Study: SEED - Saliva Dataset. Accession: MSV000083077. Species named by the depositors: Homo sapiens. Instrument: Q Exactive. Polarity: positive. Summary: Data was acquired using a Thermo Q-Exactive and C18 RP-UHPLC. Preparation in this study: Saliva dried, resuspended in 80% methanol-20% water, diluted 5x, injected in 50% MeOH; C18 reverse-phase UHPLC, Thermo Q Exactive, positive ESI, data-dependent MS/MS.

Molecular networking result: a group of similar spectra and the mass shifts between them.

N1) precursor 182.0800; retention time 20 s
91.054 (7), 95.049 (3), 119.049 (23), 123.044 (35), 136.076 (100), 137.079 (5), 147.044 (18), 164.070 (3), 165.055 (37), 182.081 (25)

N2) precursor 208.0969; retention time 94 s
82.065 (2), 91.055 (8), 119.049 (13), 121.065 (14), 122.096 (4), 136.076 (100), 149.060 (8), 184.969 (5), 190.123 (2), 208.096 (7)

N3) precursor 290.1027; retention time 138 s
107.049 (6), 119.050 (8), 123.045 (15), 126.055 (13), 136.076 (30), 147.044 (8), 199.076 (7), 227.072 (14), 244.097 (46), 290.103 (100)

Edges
N2 = N1 +C2H2 (26.017)
N3 = N1 +C6H4O2 (108.023)

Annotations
N1: [M+H]+ of Tyrosine (C9H11NO3); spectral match. NC(Cc1ccc(O)cc1)C(=O)O
N2: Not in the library, but it fragments like 3-Hydroxyphenylalanine (NC(Cc1cccc(O)c1)C(=O)O) offset by +26.0157 = +C2H2. So [M+H]+ of C11H13NO3. Probably C2H2 more (two carbons and a double bond); the site is not known. Treat the relationship as a lead only.
N3: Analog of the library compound (O=C(O)C(Cc1ccc(O)cc1)NC(Cc1ccc(O)cc1)C(=O)O); mass difference -56.0262, -C3H4O. So [M+H]+ of C15H15NO5. The link is tentative.
